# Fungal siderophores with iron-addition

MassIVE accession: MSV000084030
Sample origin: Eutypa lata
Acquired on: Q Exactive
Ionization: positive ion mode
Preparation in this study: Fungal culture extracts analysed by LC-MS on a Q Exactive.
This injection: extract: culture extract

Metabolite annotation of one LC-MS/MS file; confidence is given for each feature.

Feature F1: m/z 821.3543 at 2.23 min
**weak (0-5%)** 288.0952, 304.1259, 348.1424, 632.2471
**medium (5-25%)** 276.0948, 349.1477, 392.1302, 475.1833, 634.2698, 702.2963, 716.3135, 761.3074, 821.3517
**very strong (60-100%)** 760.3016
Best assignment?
Not annotated.

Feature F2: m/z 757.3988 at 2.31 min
**medium (5-25%)** 85.0650 [C5H9O+], 94.0289 [C5H4NO+], 97.0761 [C5H9N2+], 99.0917 [C5H11N2+], 114.0551 [C5H8NO2+], 131.0816 [C5H11N2O2+], 224.0918 [C11H14NO4+], 243.1353 [C12H15N6+], 355.1977, 757.3988 [precursor]
**strong (25-60%)** 86.0602 [C4H8NO+], 95.0492 [C6H7O+], 130.0499 [C5H8NO3+]
**very strong (60-100%)** 113.0598 [C6H9O2+]
What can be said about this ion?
Ion C34H57N6O13+, likely [M+H]+ of C34H56N6O13; structure open. Likely class: Carboxylic acids and derivatives. (p = 0.97)

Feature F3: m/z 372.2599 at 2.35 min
**medium (5-25%)** 87.0443 [C4H7O2+], 103.0754 [C5H11O2+], 113.0597 [C6H9O2+], 147.1017 [C7H15O3+], 177.1122 [C8H17O4+], 191.1278 [C9H19O4+], 355.2329 [C16H35O8+ (loss of NH3)]
**very strong (60-100%)** 89.0598 [C4H9O2+], 133.0860 [C6H13O3+]
Annotation?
Ion C16H38NO8+, likely [M+NH4]+ of C16H34O8; structure open. (p = 0.98).
Structure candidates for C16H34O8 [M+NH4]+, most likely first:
  COCCOCCOCCOCCOCCOCCOCCOC 8%
  CC(O)COC(C)COCCOCCOCCOCCOCCO (in silico) 6%
  OCCCOCCOCCOCCOCCOCCOCCCO 4%
  not listed 82%

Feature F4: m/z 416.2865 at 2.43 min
**weak (0-5%)** 235.1542
**medium (5-25%)** 87.0442 [C4H7O2+], 103.0755 [C5H11O2+], 147.1017 [C7H15O3+], 177.1123 [C8H17O4+], 191.1279 [C9H19O4+], 399.2593 [C18H39O9+ (loss of NH3)]
**very strong (60-100%)** 89.0599 [C4H9O2+], 133.0860 [C6H13O3+]
What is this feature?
Ion C18H42NO9+, likely [M+NH4]+ of C18H38O9; structure open. (p = 0.99).
Structure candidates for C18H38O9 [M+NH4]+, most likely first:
  CC(O)COC(C)COCCOCCOCCOCCOCCOCCO (in silico) 13%
  COCCOCCOCCOCCOCCOCCOCCOCCCO 5%
  COCCOCCOCCOCCOCCOCCOCCOCCOC 5%
  CC(CO)OCC(C)OCCOCCOCCOCCOCCOCCO (in silico) 3%
  not listed 74%

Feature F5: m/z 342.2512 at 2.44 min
**weak (0-5%)** 223.1543 [C10H23O5+], 249.1699 [C12H25O5+ (loss of C3H11NO2)], 267.1809
**medium (5-25%)** 87.0442 [C4H7O2+], 101.0599 [C5H9O2+], 161.1174 [C8H17O3+], 191.1278, 205.1436
**strong (25-60%)** 103.0755 [C5H11O2+], 133.0860 [C6H13O3+], 147.1017 [C7H15O3+], 325.2222 [C15H33O7+ (loss of NH3)]
**very strong (60-100%)** 89.0599 [C4H9O2+]
What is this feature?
Ion C15H36NO7+, likely [M+NH4]+ of C15H32O7; structure open. Likely class: Organooxygen compounds. (p = 0.92)

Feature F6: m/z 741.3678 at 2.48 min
**medium (5-25%)** 85.0651 [C5H9O+], 86.0602 [C4H8NO+], 114.0553 [C5H8NO2+], 131.0820 [C5H11N2O2+], 224.0918 [C11H14NO4+], 226.1190 [C10H16N3O3+], 243.1356 [C12H15N6+], 355.1978, 596.2958, 708.3448
**strong (25-60%)** 94.0289 [C5H4NO+]
**very strong (60-100%)** 95.0493 [C6H7O+], 113.0599 [C6H9O2+], 130.0500 [C5H8NO3+]
What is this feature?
Ion C33H53N6O13+, likely [M+H]+ of C33H52N6O13; structure open. (p = 0.96)

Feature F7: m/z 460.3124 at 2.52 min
**weak (0-5%)** 131.0703, 191.1280 [C9H19O4+]
**medium (5-25%)** 87.0442 [C4H7O2+], 103.0755 [C5H11O2+], 147.1017 [C7H15O3+], 177.1124 [C8H17O4+], 443.2860 [C20H43O10+ (loss of NH3)]
**very strong (60-100%)** 89.0599 [C4H9O2+], 133.0860 [C6H13O3+]
Best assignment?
Ion C20H46NO10+, likely [M+NH4]+ of C20H42O10; structure open. (p = 0.99).
Structure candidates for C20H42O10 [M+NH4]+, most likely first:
  CC(O)COC(C)COCCOCCOCCOCCOCCOCCOCCO (in silico) 9%
  CC(CO)OCC(C)OCCOCCOCCOCCOCCOCCOCCO (in silico) 6%
  not listed 85%

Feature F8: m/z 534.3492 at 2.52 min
**weak (0-5%)** 131.0703
**medium (5-25%)** 87.0441 [C4H7O2+], 177.1124 [C8H17O4+], 517.3219 [C23H49O12+ (loss of NH3)]
**very strong (60-100%)** 89.0599 [C4H9O2+], 133.0860 [C6H13O3+]
Identity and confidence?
Ion C23H52NO12+, likely [M+NH4]+ of C23H48O12; structure open. (p = 0.99).
Structure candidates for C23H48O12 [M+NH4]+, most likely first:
  CC(O)COCCOCCOCCOCCOCCOCCOCCOCCOCCOCCO 30%
  COCCOCCOCCOCCOCCOCCOCCOCCOCCOCCOCCO 28%
  OCCCOCCOCCOCCOCCOCCOCCOCCOCCOCCOCCO 12%
  CC(CO)OCCOCCOCCOCCOCCOCCOCCOCCOCCOCCO (in silico) 3%
  not listed 27%

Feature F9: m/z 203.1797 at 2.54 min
**medium (5-25%)** 81.0701 [C6H9+], 93.0700 [C7H9+], 105.0700 [C8H9+ (loss of C7H14)], 107.0856 [C8H11+ (loss of C7H12)], 109.1013 [C8H13+ (loss of C7H10)], 119.0857 [C9H11+ (loss of C6H12)], 121.1013 [C9H13+ (loss of C6H10)], 123.1170 [C9H15+ (loss of C6H8)], 133.1012 [C10H13+ (loss of C5H10)], 161.1327 [C12H17+ (loss of C3H6)], 175.1485 [C13H19+ (loss of C2H4)]
**strong (25-60%)** 95.0856 [C7H11+], 147.1170 [C11H15+ (loss of C4H8)]
**very strong (60-100%)** 203.1797 [precursor]
What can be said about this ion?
Composition C15H23+; not identified further. (p = 1.00)

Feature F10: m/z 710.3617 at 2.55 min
**weak (0-5%)** 86.0602, 244.1180, 485.2606, 598.3088
**medium (5-25%)** 85.0650 [C5H9O+], 95.0493 [C6H7O+], 114.0551 [C5H8NO2+], 131.0816 [C5H11N2O2+], 243.1351 [C11H19N2O4+], 338.1604, 355.1975, 710.3604 [precursor]
**strong (25-60%)** 226.1069 [C11H16NO4+]
**very strong (60-100%)** 113.0598 [C6H9O2+]
Which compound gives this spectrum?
Ion formula probably C33H52N5O12+. (p = 0.60)

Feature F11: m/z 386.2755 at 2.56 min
**weak (0-5%)** 151.0389 [C8H7O3+], 161.1174 [C8H17O3+], 205.1437 [C10H21O4+]
**medium (5-25%)** 87.0443 [C4H7O2+], 101.0599 [C5H9O2+], 113.0598 [C6H9O2+], 177.1123 [C8H17O4+], 191.1281 [C9H19O4+], 207.1016 [C12H15O3+], 369.2486 [C17H37O8+ (loss of NH3)]
**strong (25-60%)** 103.0755 [C5H11O2+], 133.0860 [C6H13O3+], 147.1016 [C7H15O3+]
**very strong (60-100%)** 89.0599 [C4H9O2+]
What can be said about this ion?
Ion C17H40NO8+, likely [M+NH4]+ of C17H36O8; structure open. Likely class: Organooxygen compounds. (p = 0.96)

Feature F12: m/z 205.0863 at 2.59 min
**medium (5-25%)** 105.0700 [C8H9+], 131.0857 [C10H11+ (loss of C2H2O3)], 133.1012 [C10H13+ (loss of C2O3)], 146.0727 [C10H10O+•], 149.0599 [C9H9O2+ (loss of C3H4O)]
**strong (25-60%)** 91.0543 [C7H7+], 107.0492 [C7H7O+ (loss of C5H6O2)], 119.0493 [C8H7O+ (loss of C4H6O2)], 133.0649 [C9H9O+ (loss of C3H4O2)], 159.0806 [C11H11O+ (loss of CH2O2)], 187.1116
**very strong (60-100%)** 161.0962 [C11H13O+ (loss of CO2)], 187.0755 [C12H11O2+ (loss of H2O)], 205.0861 [precursor]
Identity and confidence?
Composition C12H13O3+; not identified further. (p = 1.00)

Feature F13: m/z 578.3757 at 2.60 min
**weak (0-5%)** 131.0700 [C6H11O3+], 561.3500 [C25H53O13+ (loss of NH3)]
**medium (5-25%)** 87.0441 [C4H7O2+], 113.0598 [C6H9O2+], 175.0965 [C8H15O4+], 177.1124 [C8H17O4+]
**very strong (60-100%)** 89.0598 [C4H9O2+], 133.0860 [C6H13O3+]
Best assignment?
Ion C25H56NO13+, likely [M+NH4]+ of C25H52O13; structure open. Likely class: Organooxygen compounds. (p = 0.98).
Structure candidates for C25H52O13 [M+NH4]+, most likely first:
  COCCOCCOCCOCCOCCOCCOCCOCCOCCOCCOCCOCCO 30%
  CC(O)COCCOCCOCCOCCOCCOCCOCCOCCOCCOCCOCCO 13%
  OCCCOCCOCCOCCOCCOCCOCCOCCOCCOCCOCCOCCO (in silico) 4%
  not listed 53%

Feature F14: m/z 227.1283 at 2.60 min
**weak (0-5%)** 111.0806 [C7H11O+], 121.1013, 123.0803, 154.0627
**medium (5-25%)** 97.1013 [C7H13+], 107.0857 [C8H11+], 125.0598 [C7H9O2+], 125.0960 [C8H13O+], 135.1168 [C10H15+ (loss of C2H4O4)], 153.0548 [C8H9O3+ (loss of C4H10O)], 163.1119 [C11H15O+ (loss of CH2O2 + H2O)], 227.1273 [precursor]
**strong (25-60%)** 90.9768
**very strong (60-100%)** 209.1174 [C12H17O3+ (loss of H2O)]
What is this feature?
Ion C12H19O4+, likely [M+H]+ of C12H18O4; structure open. (p = 0.93)

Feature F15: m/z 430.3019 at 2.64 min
**weak (0-5%)** 161.1173, 205.1434
**medium (5-25%)** 87.0442 [C4H7O2+], 101.0599 [C5H9O2+], 103.0754 [C5H11O2+], 147.1017 [C7H15O3+], 177.1122 [C8H17O4+], 191.1279 [C9H19O4+], 413.2748 [C19H41O9+ (loss of NH3)]
**strong (25-60%)** 133.0860 [C6H13O3+]
**very strong (60-100%)** 89.0598 [C4H9O2+]
Annotation?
Ion C19H44NO9+, likely [M+NH4]+ of C19H40O9; structure open. (p = 0.98)

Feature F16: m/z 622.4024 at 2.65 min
**weak (0-5%)** 175.0966 [C8H15O4+], 605.3718
**medium (5-25%)** 87.0442 [C4H7O2+], 131.0707 [C6H11O3+], 177.1122 [C8H17O4+]
**very strong (60-100%)** 89.0599 [C4H9O2+], 133.0860 [C6H13O3+]
Annotation?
Ion C27H60NO14+, likely [M+NH4]+ of C27H56O14; structure open. (p = 0.95).
Structure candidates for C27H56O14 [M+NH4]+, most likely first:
  COCCOCCOCCOCCOCCOCCOCCOCCOCCOCCOCCOCCOCCO 30%
  CC(O)COCCOCCOCCOCCOCCOCCOCCOCCOCCOCCOCCOCCO (in silico) 4%
  not listed 66%

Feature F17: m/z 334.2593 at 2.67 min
**weak (0-5%)** 79.0545, 93.0701 [C7H9+], 107.0854, 109.1011, 135.1168 [C10H15+]
**medium (5-25%)** 81.0701 [C6H9+], 95.0857 [C7H11+], 121.1013 [C9H13+], 238.2168 [C15H28NO+ (loss of C2H8O4)], 256.2272 [C15H30NO2+ (loss of C2H6O3)], 280.2274 [C17H30NO2+ (loss of 3 H2O)], 316.2487 [C17H34NO4+ (loss of H2O)]
**very strong (60-100%)** 298.2380 [C17H32NO3+ (loss of 2 H2O)]
Best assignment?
Ion C17H36NO5+, likely [M+H]+ of C17H35NO5; structure open. (p = 0.99)

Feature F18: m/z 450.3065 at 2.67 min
**medium (5-25%)** 95.0856 [C7H11+], 107.0856 [C8H11+], 378.2648 [C22H36NO4+ (loss of H8O4)], 390.2842 [C20H40NO6+ (loss of C2H4O2)]
**strong (25-60%)** 102.0550 [C4H8NO2+], 276.2325, 294.2433, 372.2751 [C20H38NO5+ (loss of C2H6O3)], 396.2732, 414.2857 [C22H40NO6+ (loss of 2 H2O)], 432.2962 [C22H42NO7+ (loss of H2O)]
**very strong (60-100%)** 336.2530 [C20H34NO3+], 354.2644 [C20H36NO4+ (loss of C2H8O4)], 450.3069 [precursor]
Identity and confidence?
Ion formula probably C22H44NO8+. (p = 0.52)

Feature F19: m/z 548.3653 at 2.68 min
**weak (0-5%)** 131.0704, 191.1278, 531.3378
**medium (5-25%)** 87.0443 [C4H7O2+], 103.0755 [C5H11O2+], 147.1017 [C7H15O3+], 177.1123 [C8H17O4+]
**very strong (60-100%)** 89.0599 [C4H9O2+], 133.0860 [C6H13O3+]
Identity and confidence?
Ion C24H54NO12+, likely [M+NH4]+ of C24H50O12; structure open. (p = 0.94).
Structure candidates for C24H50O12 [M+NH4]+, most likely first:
  CCOCCOCCOCCOCCOCCOCCOCCOCCOCCOCCOCCO (in silico) 13%
  not listed 87%

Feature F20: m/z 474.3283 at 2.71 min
**weak (0-5%)** 131.0704, 235.1543
**medium (5-25%)** 87.0442 [C4H7O2+], 101.0598 [C5H9O2+], 103.0754 [C5H11O2+], 147.1017 [C7H15O3+], 177.1122 [C8H17O4+], 191.1278 [C9H19O4+], 457.3017 [C21H45O10+ (loss of NH3)]
**strong (25-60%)** 133.0860 [C6H13O3+]
**very strong (60-100%)** 89.0599 [C4H9O2+]
Annotation?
Ion C21H48NO10+, likely [M+NH4]+ of C21H44O10; structure open. (p = 0.98).
Structure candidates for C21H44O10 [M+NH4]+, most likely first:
  CCOCCOCCOCCOCCOCCOCCOCCOCCOCCOC 12%
  not listed 88%

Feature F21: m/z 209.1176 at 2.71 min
**medium (5-25%)** 85.0286 [C4H5O2+], 121.1013 [C9H13+ (loss of C3H4O3)], 123.0805 [C8H11O+ (loss of C4H6O2)], 133.0650 [C9H9O+ (loss of C3H8O2)], 137.0598 [C8H9O2+ (loss of C4H8O)], 163.1119 [C11H15O+ (loss of CH2O2)], 191.1066 [C12H15O2+ (loss of H2O)]
**strong (25-60%)** 107.0856 [C8H11+], 109.0648 [C7H9O+], 125.0962 [C8H13O+ (loss of C4H4O2)], 209.1173 [precursor]
**very strong (60-100%)** 149.0962 [C10H13O+ (loss of C2H4O2)], 151.0755 [C9H11O2+ (loss of C3H6O)], 167.1068 [C10H15O2+ (loss of C2H2O)]
Identity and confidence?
Composition C12H17O3+; not identified further. (p = 1.00)

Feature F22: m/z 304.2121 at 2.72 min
**medium (5-25%)** 79.0545 [C6H7+], 81.0703 [C6H9+], 93.0701 [C7H9+], 107.0857 [C8H11+], 121.1014 [C9H13+], 149.1326 [C11H17+], 167.1068 [C10H15O2+], 184.1700 [C11H22NO+], 226.2158 [C14H28NO+ (loss of CH2O4)], 258.1122, 268.2280
**strong (25-60%)** 226.1807 [C13H24NO2+ (loss of C2H6O3)], 286.2016 [C15H28NO4+ (loss of H2O)]
**very strong (60-100%)** 244.1911 [C13H26NO3+ (loss of C2H4O2)]
What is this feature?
Ion C15H30NO5+, likely [M+H]+ of C15H29NO5; structure open. (p = 0.82)

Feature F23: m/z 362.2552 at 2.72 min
**weak (0-5%)** 84.0446, 107.0858 [C8H11+], 121.1014 [C9H13+], 302.1965 [C15H28NO5+ (loss of C3H8O)]
**medium (5-25%)** 81.0701 [C6H9+], 93.0701 [C7H9+], 95.0856 [C7H11+], 182.1541 [C11H20NO+], 224.2013 [C14H26NO+], 302.2331 [C16H32NO4+ (loss of C2H4O2)], 344.2449
**strong (25-60%)** 266.2117 [C16H28NO2+ (loss of C2H8O4)], 326.2328 [C18H32NO4+ (loss of 2 H2O)]
**very strong (60-100%)** 284.2223 [C16H30NO3+ (loss of C2H6O3)]
Best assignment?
Ion C18H36NO6+, likely [M+H]+ of C18H35NO6; structure open. (p = 0.96)

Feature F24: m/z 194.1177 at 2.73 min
**weak (0-5%)** 105.0700 [C8H9+ (loss of C3H7NO2)], 107.0491 [C7H7O+ (loss of C4H9NO)], 152.1071, 176.1155
**strong (25-60%)** 135.0441 [C8H7O2+ (loss of C3H9N)]
**very strong (60-100%)** 135.0805 [C9H11O+ (loss of C2H5NO)], 194.1177 [precursor]
Annotation?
Composition C11H16NO2+; not identified further. (p = 0.99)

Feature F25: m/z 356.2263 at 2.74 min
**medium (5-25%)** 87.0265 [C4H7S+], 107.0855 [C8H11+], 113.0600 [C6H9O2+], 133.1012 [C10H13+], 157.1011 [C12H13+], 159.1167 [C12H15+], 175.1120 [C12H15O+], 175.1482 [C13H19+], 189.1637 [C14H21+], 235.1691 [C15H23O2+]
**strong (25-60%)** 89.0599, 217.1590 [C15H21O+], 356.2265 [precursor]
**very strong (60-100%)** 122.0635 [C4H12NOS+]
Annotation?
Ion formula probably C19H34NO3S+. (p = 0.55)

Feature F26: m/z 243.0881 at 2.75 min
**weak (0-5%)** 174.1032, 190.0975, 198.0661 [C11H8N3O+ (loss of CH3NO)], 200.0818 [C11H10N3O+ (loss of HNCO)], 218.0927
**medium (5-25%)** 172.0870 [C10H10N3+ (loss of C2HNO2)], 216.0770 [C11H10N3O2+ (loss of HCN)]
**very strong (60-100%)** 243.0879 [precursor]
Annotation?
Level 2: lumichrome | C12H10N4O2 | [M+H]+ | Cc1cc2nc3nc(O)nc(O)c3nc2cc1C

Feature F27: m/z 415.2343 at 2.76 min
**medium (5-25%)** 95.0857 [C7H11+], 107.0856 [C8H11+], 163.1118 [C11H15O+], 167.0705 [C9H11O3+], 343.1909 [C21H27O4+ (loss of H8O4)]
**strong (25-60%)** 93.0700 [C7H9+], 121.1013 [C9H13+], 139.0390 [C7H7O3+], 181.0861 [C10H13O3+], 207.0653 [C11H11O4+], 379.2119 [C21H31O6+ (loss of 2 H2O)]
**very strong (60-100%)** 179.0704 [C10H11O3+], 223.0968 [C12H15O4+], 361.2014 [C21H29O5+ (loss of 3 H2O)]
Annotation?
Ion C21H35O8+, likely [M+H]+ of C21H34O8; structure open. (p = 0.96)

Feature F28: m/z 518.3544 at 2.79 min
**weak (0-5%)** 131.0703, 235.1543, 501.3278 [C23H49O11+ (loss of NH3)]
**medium (5-25%)** 87.0442 [C4H7O2+], 101.0598 [C5H9O2+], 103.0754 [C5H11O2+], 147.1016 [C7H15O3+], 177.1123 [C8H17O4+], 191.1279 [C9H19O4+]
**very strong (60-100%)** 89.0598 [C4H9O2+], 133.0860 [C6H13O3+]
What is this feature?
Ion C23H52NO11+, likely [M+NH4]+ of C23H48O11; structure open. (p = 0.96)

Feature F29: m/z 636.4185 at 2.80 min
**weak (0-5%)** 103.0753, 131.0703 [C6H11O3+], 147.1014 [C7H15O3+], 175.0965 [C8H15O4+]
**medium (5-25%)** 87.0442 [C4H7O2+], 177.1122 [C8H17O4+]
**very strong (60-100%)** 89.0599 [C4H9O2+], 133.0860 [C6H13O3+]
Annotation?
Ion C28H62NO14+, likely [M+NH4]+ of C28H58O14; structure open. (p = 0.93).
Structure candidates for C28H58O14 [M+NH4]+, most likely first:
  CCOCCOCCOCCOCCOCCOCCOCCOCCOCCOCCOCCOCCOCCO 19%
  OCCOCCOCCOCCOCCOCCOCCCCOCCOCCOCCOCCOCCOCCO (in silico) 13%
  not listed 68%

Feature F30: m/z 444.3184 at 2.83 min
**weak (0-5%)** 117.0911, 145.0860, 177.1122 [C8H17O4+]
**medium (5-25%)** 87.0443 [C4H7O2+], 101.0599 [C5H9O2+], 161.1172 [C8H17O3+], 191.1277 [C9H19O4+], 205.1436 [C10H21O4+], 369.2480 [C17H37O8+ (loss of C3H9NO)], 427.2917 [C20H43O9+ (loss of NH3)]
**strong (25-60%)** 103.0755 [C5H11O2+], 133.0860 [C6H13O3+], 147.1017 [C7H15O3+]
**very strong (60-100%)** 89.0599 [C4H9O2+]
Best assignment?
Ion C20H46NO9+, likely [M+NH4]+ of C20H42O9; structure open. Likely class: Organooxygen compounds. (p = 0.93)

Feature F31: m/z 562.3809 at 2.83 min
**weak (0-5%)** 101.0600 [C5H9O2+], 131.0703, 545.3534
**medium (5-25%)** 87.0442 [C4H7O2+], 103.0755 [C5H11O2+], 147.1017 [C7H15O3+], 177.1123 [C8H17O4+], 191.1279 [C9H19O4+]
**very strong (60-100%)** 89.0599 [C4H9O2+], 133.0860 [C6H13O3+]
Best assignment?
Ion C25H56NO12+, likely [M+NH4]+ of C25H52O12; structure open. (p = 0.98).
Structure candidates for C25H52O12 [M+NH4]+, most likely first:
  CC(C)OCCOCCOCCOCCOCCOCCOCCOCCOCCOCCOCCO 6%
  CCOCCOCCOCCOCCOCCOCCOCCOCCOCCOCCOCCOC 5%
  CC(COCCOCCOCCOCCOCCO)OCC(C)OCC(C)OCCOCCOCCO (in silico) 4%
  not listed 85%

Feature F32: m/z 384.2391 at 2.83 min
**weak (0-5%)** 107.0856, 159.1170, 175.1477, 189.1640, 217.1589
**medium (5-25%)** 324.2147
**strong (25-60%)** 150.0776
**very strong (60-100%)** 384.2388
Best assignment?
Unknown.

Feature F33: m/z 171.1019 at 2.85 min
**weak (0-5%)** 83.0857, 95.0492 [C6H7O+ (loss of C3H8O2)]
**medium (5-25%)** 91.0543 [C7H7+ (loss of C2H8O3)], 95.0856 [C7H11+ (loss of C2H4O3)], 139.0754
**strong (25-60%)** 93.0700 [C7H9+ (loss of C2H6O3)], 111.0805 [C7H11O+ (loss of C2H4O2)]
**very strong (60-100%)** 125.0961 [C8H13O+ (loss of CH2O2)], 153.0910 [C9H13O2+ (loss of H2O)], 171.1016 [precursor]
Best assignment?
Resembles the [M+H]+ spectrum of Terrein (CCCC1CC(=O)C(=O)C1=O, m/z 155.0703); the precursor differs by +CH4. Likely C9H14O3, observed as [M+H]+. The scaffold is a hypothesis.
